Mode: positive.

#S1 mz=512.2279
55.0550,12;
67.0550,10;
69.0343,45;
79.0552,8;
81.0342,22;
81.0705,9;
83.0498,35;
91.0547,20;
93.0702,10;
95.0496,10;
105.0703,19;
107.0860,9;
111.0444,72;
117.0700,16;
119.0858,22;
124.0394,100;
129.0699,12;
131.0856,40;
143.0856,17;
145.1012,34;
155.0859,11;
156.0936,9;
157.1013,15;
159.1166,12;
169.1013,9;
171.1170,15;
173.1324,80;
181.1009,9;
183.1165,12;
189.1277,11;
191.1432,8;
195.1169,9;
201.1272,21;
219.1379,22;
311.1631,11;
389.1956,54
Likely formula C28H33NO8 ([M+H]+, ion C28H34NO8+). Collision energy 27.5.
Fragment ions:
389.1956 = C22H29O6+
219.1379 = C14H19O2+
201.1272 = C14H17O+
195.1169 = C15H15+
191.1432 = C13H19O+
189.1277 = C13H17O+
183.1165 = C14H15+
181.1009 = C14H13+
173.1324 = C13H17+
171.1170 = C13H15+
169.1013 = C13H13+
159.1166 = C12H15+
157.1013 = C12H13+
155.0859 = C12H11+
145.1012 = C11H13+
143.0856 = C11H11+
131.0856 = C10H11+
129.0699 = C10H9+
124.0394 = C6H6NO2+
119.0858 = C9H11+
117.0700 = C9H9+
111.0444 = C6H7O2+
107.0860 = C8H11+
105.0703 = C8H9+
95.0496 = C6H7O+
93.0702 = C7H9+
91.0547 = C7H7+
83.0498 = C5H7O+
81.0705 = C6H9+
81.0342 = C5H5O+
79.0552 = C6H7+
69.0343 = C4H5O+
67.0550 = C5H7+
55.0550 = C4H7+

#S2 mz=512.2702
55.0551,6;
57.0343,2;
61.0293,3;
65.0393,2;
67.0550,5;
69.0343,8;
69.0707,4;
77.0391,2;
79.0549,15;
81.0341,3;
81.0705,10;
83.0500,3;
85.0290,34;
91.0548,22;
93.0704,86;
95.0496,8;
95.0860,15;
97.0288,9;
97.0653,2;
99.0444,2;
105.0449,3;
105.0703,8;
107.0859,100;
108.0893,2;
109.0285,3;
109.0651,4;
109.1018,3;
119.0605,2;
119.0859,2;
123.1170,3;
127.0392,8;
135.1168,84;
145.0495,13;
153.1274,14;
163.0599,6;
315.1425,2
Likely formula C22H38O12 ([M+NH4]+, ion C22H42NO12+). Class: Prenol lipids. Collision energy 27.5.
Fragment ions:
163.0599 = C6H11O5+
153.1274 = C10H17O+
145.0495 = C6H9O4+
135.1168 = C10H15+
127.0392 = C6H7O3+
109.0651 = C7H9O+
107.0859 = C8H11+
105.0703 = C8H9+
97.0288 = C5H5O2+
95.0860 = C7H11+
95.0496 = C6H7O+
93.0704 = C7H9+
91.0548 = C7H7+
85.0290 = C4H5O2+
81.0705 = C6H9+
79.0549 = C6H7+
69.0343 = C4H5O+
67.0550 = C5H7+
55.0551 = C4H7+

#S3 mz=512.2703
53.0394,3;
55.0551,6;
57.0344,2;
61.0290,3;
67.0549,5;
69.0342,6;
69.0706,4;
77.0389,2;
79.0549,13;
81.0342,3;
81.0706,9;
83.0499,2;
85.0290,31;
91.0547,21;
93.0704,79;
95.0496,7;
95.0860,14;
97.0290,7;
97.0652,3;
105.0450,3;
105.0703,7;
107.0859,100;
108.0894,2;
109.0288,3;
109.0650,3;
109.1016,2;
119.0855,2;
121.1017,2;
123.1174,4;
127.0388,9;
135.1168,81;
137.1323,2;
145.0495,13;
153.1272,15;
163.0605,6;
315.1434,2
Likely formula C22H38O12 ([M+NH4]+, ion C22H42NO12+). Class: Prenol lipids. Collision energy 27.5.
Fragment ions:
163.0605 = C6H11O5+
153.1272 = C10H17O+
145.0495 = C6H9O4+
135.1168 = C10H15+
127.0388 = C6H7O3+
107.0859 = C8H11+
105.0703 = C8H9+
97.0290 = C5H5O2+
95.0860 = C7H11+
95.0496 = C6H7O+
93.0704 = C7H9+
91.0547 = C7H7+
85.0290 = C4H5O2+
81.0706 = C6H9+
79.0549 = C6H7+
69.0342 = C4H5O+
67.0549 = C5H7+
55.0551 = C4H7+

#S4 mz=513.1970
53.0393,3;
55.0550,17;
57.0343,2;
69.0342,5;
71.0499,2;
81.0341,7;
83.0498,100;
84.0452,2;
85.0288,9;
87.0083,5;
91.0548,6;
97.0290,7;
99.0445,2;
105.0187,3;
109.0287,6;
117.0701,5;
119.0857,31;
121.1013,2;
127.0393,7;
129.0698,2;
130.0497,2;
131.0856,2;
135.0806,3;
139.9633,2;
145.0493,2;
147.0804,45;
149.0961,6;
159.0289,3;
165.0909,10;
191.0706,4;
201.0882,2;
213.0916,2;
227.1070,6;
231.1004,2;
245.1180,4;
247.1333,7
Ion formula C24H33O12+; adduct and structure open. Collision energy 27.5.
Fragment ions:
247.1333 = C15H19O3+
227.1070 = C15H15O2+
191.0706 = C11H11O3+
165.0909 = C10H13O2+
149.0961 = C10H13O+
147.0804 = C10H11O+
127.0393 = C6H7O3+
119.0857 = C9H11+
117.0701 = C9H9+
109.0287 = C6H5O2+
97.0290 = C5H5O2+
91.0548 = C7H7+
87.0083 = C3H3O3+
85.0288 = C4H5O2+
83.0498 = C5H7O+
81.0341 = C5H5O+
69.0342 = C4H5O+
55.0550 = C4H7+

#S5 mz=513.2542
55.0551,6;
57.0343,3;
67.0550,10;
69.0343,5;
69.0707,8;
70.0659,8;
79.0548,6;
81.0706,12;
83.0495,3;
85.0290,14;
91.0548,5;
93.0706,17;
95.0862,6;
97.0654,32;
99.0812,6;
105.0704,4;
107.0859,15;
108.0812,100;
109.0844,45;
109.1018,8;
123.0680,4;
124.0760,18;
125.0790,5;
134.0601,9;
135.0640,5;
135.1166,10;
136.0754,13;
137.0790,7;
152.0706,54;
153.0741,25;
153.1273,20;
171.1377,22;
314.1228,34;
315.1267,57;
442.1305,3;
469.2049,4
Formula only (level 4): C32H33FN2O3, [M+H]+. Collision energy 27.5.
Fragment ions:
314.1228 = C21H15FN2+•
171.1377 = C10H19O2+
153.1273 = C10H17O+
152.0706 = C8H10NO2+
136.0754 = C8H10NO+
135.1166 = C10H15+
134.0601 = C8H8NO+
124.0760 = C7H10NO+
109.1018 = C8H13+
99.0812 = C6H11O+
97.0654 = C6H9O+
95.0862 = C7H11+
85.0290 = C4H5O2+
81.0706 = C6H9+
70.0659 = C4H8N+
69.0707 = C5H9+
69.0343 = C4H5O+
67.0550 = C5H7+
55.0551 = C4H7+

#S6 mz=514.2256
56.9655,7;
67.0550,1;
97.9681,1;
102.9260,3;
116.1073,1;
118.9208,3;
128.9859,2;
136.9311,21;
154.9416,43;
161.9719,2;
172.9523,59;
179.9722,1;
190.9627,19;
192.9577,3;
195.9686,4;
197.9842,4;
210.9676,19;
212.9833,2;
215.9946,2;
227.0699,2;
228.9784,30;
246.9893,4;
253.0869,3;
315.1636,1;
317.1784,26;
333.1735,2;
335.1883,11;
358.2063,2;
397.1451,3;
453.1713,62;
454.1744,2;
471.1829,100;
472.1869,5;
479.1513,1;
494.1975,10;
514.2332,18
No annotation. Collision energy 27.5.

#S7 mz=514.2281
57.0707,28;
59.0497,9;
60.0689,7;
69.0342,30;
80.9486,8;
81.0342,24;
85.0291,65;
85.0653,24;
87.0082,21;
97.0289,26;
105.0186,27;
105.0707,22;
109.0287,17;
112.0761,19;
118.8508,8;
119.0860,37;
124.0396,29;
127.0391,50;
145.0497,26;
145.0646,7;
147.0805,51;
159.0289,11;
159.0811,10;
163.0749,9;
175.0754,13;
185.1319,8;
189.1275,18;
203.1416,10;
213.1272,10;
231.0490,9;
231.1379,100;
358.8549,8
Ion formula C24H36NO11+; adduct and structure open. Collision energy 27.5.
Fragment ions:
231.1379 = C15H19O2+
213.1272 = C15H17O+
189.1275 = C13H17O+
185.1319 = C14H17+
175.0754 = C11H11O2+
163.0749 = C10H11O2+
159.0811 = C11H11O+
159.0289 = C6H7O5+
147.0805 = C10H11O+
145.0646 = C10H9O+
145.0497 = C6H9O4+
127.0391 = C6H7O3+
119.0860 = C9H11+
109.0287 = C6H5O2+
105.0707 = C8H9+
105.0186 = C3H5O4+
97.0289 = C5H5O2+
87.0082 = C3H3O3+
85.0653 = C5H9O+
85.0291 = C4H5O2+
81.0342 = C5H5O+
69.0342 = C4H5O+
59.0497 = C3H7O+
57.0707 = C4H9+

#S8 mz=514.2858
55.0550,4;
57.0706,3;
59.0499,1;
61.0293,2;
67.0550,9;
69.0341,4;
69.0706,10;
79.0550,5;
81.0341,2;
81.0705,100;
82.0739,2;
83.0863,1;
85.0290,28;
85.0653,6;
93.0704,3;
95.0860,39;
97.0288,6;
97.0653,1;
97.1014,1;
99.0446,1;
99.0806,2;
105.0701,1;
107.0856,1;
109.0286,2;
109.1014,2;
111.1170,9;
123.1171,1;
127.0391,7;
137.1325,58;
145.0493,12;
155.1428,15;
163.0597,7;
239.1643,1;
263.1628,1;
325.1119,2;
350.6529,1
Likely formula C22H40O12 ([M+NH4]+, ion C22H44NO12+). Collision energy 27.5.
Fragment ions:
163.0597 = C6H11O5+
155.1428 = C10H19O+
145.0493 = C6H9O4+
137.1325 = C10H17+
127.0391 = C6H7O3+
111.1170 = C8H15+
97.0288 = C5H5O2+
95.0860 = C7H11+
85.0653 = C5H9O+
85.0290 = C4H5O2+
81.0705 = C6H9+
79.0550 = C6H7+
69.0706 = C5H9+
69.0341 = C4H5O+
67.0550 = C5H7+

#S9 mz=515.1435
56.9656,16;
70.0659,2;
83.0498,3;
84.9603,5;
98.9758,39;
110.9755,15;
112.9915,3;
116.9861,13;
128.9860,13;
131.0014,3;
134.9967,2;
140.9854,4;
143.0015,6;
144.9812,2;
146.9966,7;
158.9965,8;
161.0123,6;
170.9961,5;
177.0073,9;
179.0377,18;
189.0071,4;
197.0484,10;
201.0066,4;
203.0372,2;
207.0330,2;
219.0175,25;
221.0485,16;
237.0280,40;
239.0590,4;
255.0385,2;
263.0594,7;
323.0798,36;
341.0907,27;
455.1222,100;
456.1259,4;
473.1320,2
Unknown. Collision energy 27.5.

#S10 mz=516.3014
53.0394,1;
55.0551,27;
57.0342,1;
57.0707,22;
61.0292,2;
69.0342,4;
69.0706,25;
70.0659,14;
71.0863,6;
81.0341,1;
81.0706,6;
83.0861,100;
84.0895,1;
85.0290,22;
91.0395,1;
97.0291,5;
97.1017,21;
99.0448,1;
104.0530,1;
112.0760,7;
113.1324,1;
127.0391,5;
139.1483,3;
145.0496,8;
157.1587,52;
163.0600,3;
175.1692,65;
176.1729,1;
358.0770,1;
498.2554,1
Likely formula C22H42O12 ([M+NH4]+, ion C22H46NO12+). Collision energy 27.5.
Fragment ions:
175.1692 = C10H23O2+
157.1587 = C10H21O+
145.0496 = C6H9O4+
127.0391 = C6H7O3+
97.1017 = C7H13+
97.0291 = C5H5O2+
85.0290 = C4H5O2+
83.0861 = C6H11+
81.0706 = C6H9+
71.0863 = C5H11+
69.0706 = C5H9+
69.0342 = C4H5O+
57.0707 = C4H9+
55.0551 = C4H7+

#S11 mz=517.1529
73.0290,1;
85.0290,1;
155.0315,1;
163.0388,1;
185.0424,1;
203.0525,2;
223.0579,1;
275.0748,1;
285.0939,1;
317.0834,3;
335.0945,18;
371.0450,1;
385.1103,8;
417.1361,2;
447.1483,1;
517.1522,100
Likely formula C20H30O14 ([M+Na]+, ion C20H30NaO14+). Class: Organooxygen compounds. Collision energy 27.5.
Fragment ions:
517.1522 = C20H30NaO14+ (precursor)
417.1361 = C16H26NaO11+
385.1103 = C15H22NaO10+
335.0945 = C11H20NaO10+
203.0525 = C6H12NaO6+
163.0388 = C9H7O3+
155.0315 = C5H8NaO4+
73.0290 = C3H5O2+

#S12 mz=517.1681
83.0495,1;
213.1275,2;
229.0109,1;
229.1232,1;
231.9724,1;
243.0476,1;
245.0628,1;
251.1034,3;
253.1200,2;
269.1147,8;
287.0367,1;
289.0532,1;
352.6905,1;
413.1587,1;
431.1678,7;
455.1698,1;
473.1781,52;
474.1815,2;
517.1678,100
Likely formula C24H30O11 ([M+Na]+, ion C24H30NaO11+). Collision energy 27.5.
Fragment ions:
517.1678 = C24H30NaO11+ (precursor)
473.1781 = C23H30NaO9+
431.1678 = C21H28NaO8+
269.1147 = C15H18NaO3+
253.1200 = C15H18NaO2+

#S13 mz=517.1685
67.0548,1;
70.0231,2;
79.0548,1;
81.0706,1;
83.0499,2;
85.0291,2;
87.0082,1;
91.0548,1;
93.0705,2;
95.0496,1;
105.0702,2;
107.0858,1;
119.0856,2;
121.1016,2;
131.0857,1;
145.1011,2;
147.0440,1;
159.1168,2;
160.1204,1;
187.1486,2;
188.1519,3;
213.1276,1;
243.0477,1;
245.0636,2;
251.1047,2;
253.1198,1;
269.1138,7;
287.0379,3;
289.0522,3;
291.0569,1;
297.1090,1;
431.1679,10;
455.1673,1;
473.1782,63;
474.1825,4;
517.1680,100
Likely formula C24H30O11 ([M+Na]+, ion C24H30NaO11+). Collision energy 27.5.
Fragment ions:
517.1680 = C24H30NaO11+ (precursor)
473.1782 = C23H30NaO9+
431.1679 = C21H28NaO8+
287.0379 = C9H12NaO9+

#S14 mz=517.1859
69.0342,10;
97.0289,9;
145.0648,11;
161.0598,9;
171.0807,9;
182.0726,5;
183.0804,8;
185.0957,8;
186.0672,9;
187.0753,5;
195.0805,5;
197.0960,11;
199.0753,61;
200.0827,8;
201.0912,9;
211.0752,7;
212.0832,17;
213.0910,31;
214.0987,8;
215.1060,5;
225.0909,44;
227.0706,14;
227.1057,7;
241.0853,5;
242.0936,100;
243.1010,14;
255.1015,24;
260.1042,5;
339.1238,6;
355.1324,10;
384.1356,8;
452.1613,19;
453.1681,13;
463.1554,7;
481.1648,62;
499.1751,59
Ion formula C30H29O8+; adduct and structure open. Collision energy 27.5.
Fragment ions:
499.1751 = C30H27O7+
481.1648 = C30H25O6+
463.1554 = C30H23O5+
452.1613 = C29H24O5+•
355.1324 = C24H19O3+
339.1238 = C20H19O5+
255.1015 = C16H15O3+
243.1010 = C15H15O3+
242.0936 = C15H14O3+•
241.0853 = C15H13O3+
227.0706 = C14H11O3+
225.0909 = C15H13O2+
215.1060 = C14H15O2+
213.0910 = C14H13O2+
212.0832 = C14H12O2+•
211.0752 = C14H11O2+
201.0912 = C13H13O2+
199.0753 = C13H11O2+
197.0960 = C14H13O+
195.0805 = C14H11O+
187.0753 = C12H11O2+
185.0957 = C13H13O+
183.0804 = C13H11O+
171.0807 = C12H11O+
161.0598 = C10H9O2+
145.0648 = C10H9O+
97.0289 = C5H5O2+
69.0342 = C4H5O+

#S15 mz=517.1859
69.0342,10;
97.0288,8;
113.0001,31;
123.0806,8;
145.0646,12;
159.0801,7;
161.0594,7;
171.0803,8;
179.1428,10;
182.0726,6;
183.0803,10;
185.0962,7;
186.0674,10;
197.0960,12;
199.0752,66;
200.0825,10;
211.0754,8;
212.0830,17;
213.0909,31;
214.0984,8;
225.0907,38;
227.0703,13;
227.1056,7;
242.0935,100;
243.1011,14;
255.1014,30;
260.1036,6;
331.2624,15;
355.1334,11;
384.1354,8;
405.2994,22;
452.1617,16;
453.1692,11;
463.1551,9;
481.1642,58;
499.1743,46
Ion formula C30H29O8+; adduct and structure open. Collision energy 27.5.
Fragment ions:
499.1743 = C30H27O7+
481.1642 = C30H25O6+
463.1551 = C30H23O5+
453.1692 = C29H25O5+
452.1617 = C29H24O5+•
355.1334 = C24H19O3+
255.1014 = C16H15O3+
243.1011 = C15H15O3+
242.0935 = C15H14O3+•
227.0703 = C14H11O3+
225.0907 = C15H13O2+
213.0909 = C14H13O2+
212.0830 = C14H12O2+•
211.0754 = C14H11O2+
199.0752 = C13H11O2+
197.0960 = C14H13O+
185.0962 = C13H13O+
183.0803 = C13H11O+
179.1428 = C12H19O+
171.0803 = C12H11O+
161.0594 = C10H9O2+
159.0801 = C11H11O+
145.0646 = C10H9O+
123.0806 = C8H11O+
97.0288 = C5H5O2+
69.0342 = C4H5O+

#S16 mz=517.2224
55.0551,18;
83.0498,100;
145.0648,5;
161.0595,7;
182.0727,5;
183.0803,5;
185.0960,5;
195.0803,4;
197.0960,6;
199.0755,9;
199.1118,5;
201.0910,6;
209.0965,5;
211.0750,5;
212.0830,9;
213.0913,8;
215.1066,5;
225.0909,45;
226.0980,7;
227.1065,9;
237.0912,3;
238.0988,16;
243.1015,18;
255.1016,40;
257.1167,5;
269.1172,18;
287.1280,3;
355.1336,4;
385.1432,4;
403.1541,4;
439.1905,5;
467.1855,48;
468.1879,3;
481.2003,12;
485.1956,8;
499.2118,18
Best ion formula, uncertain: C31H33O7+. Collision energy 27.5.
Fragment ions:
499.2118 = C31H31O6+
485.1956 = C30H29O6+
481.2003 = C31H29O5+
467.1855 = C30H27O5+
439.1905 = C29H27O4+
355.1336 = C24H19O3+
269.1172 = C17H17O3+
257.1167 = C16H17O3+
255.1016 = C16H15O3+
243.1015 = C15H15O3+
238.0988 = C16H14O2+•
227.1065 = C15H15O2+
225.0909 = C15H13O2+
215.1066 = C14H15O2+
213.0913 = C14H13O2+
211.0750 = C14H11O2+
209.0965 = C15H13O+
201.0910 = C13H13O2+
199.1118 = C14H15O+
199.0755 = C13H11O2+
197.0960 = C14H13O+
185.0960 = C13H13O+
183.0803 = C13H11O+
161.0595 = C10H9O2+
145.0648 = C10H9O+
83.0498 = C5H7O+
55.0551 = C4H7+

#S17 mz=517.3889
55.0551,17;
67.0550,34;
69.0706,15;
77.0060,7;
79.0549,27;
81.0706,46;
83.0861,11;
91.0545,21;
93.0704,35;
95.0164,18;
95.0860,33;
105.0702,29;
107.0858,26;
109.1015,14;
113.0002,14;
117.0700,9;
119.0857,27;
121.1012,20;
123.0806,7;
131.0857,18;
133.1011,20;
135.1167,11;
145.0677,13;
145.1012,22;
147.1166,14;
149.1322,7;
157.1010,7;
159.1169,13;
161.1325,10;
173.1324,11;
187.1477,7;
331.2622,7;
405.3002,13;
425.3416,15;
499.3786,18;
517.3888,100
Ion formula C32H53O5+; adduct and structure open. Collision energy 27.5.
Fragment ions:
517.3888 = C32H53O5+ (precursor)
499.3786 = C32H51O4+
425.3416 = C29H45O2+
405.3002 = C25H41O4+
187.1477 = C14H19+
173.1324 = C13H17+
161.1325 = C12H17+
159.1169 = C12H15+
157.1010 = C12H13+
149.1322 = C11H17+
147.1166 = C11H15+
145.1012 = C11H13+
135.1167 = C10H15+
133.1011 = C10H13+
131.0857 = C10H11+
123.0806 = C8H11O+
121.1012 = C9H13+
119.0857 = C9H11+
117.0700 = C9H9+
109.1015 = C8H13+
107.0858 = C8H11+
105.0702 = C8H9+
95.0860 = C7H11+
93.0704 = C7H9+
91.0545 = C7H7+
83.0861 = C6H11+
81.0706 = C6H9+
79.0549 = C6H7+
69.0706 = C5H9+
67.0550 = C5H7+
55.0551 = C4H7+

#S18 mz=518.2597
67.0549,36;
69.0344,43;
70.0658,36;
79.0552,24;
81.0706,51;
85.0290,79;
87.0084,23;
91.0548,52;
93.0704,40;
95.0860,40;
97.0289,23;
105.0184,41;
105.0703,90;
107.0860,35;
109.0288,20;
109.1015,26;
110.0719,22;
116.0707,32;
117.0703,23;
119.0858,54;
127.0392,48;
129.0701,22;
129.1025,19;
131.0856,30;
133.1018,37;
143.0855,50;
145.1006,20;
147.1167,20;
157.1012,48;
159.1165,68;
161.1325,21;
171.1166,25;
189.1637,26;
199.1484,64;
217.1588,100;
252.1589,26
Ion formula C24H40NO11+; adduct and structure open. Collision energy 27.5.
Fragment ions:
252.1589 = C14H22NO3+
217.1588 = C15H21O+
199.1484 = C15H19+
189.1637 = C14H21+
171.1166 = C13H15+
161.1325 = C12H17+
159.1165 = C12H15+
157.1012 = C12H13+
147.1167 = C11H15+
145.1006 = C11H13+
143.0855 = C11H11+
133.1018 = C10H13+
131.0856 = C10H11+
129.0701 = C10H9+
127.0392 = C6H7O3+
119.0858 = C9H11+
117.0703 = C9H9+
109.1015 = C8H13+
109.0288 = C6H5O2+
107.0860 = C8H11+
105.0703 = C8H9+
105.0184 = C3H5O4+
97.0289 = C5H5O2+
95.0860 = C7H11+
93.0704 = C7H9+
91.0548 = C7H7+
87.0084 = C3H3O3+
85.0290 = C4H5O2+
81.0706 = C6H9+
79.0552 = C6H7+
69.0344 = C4H5O+
67.0549 = C5H7+

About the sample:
Organism listed for the study: Leonurus japonicus
Instrument: Q Exactive
Study: Reference metabolome of Leonurus japonicus, several tissues, redundant spectra removed
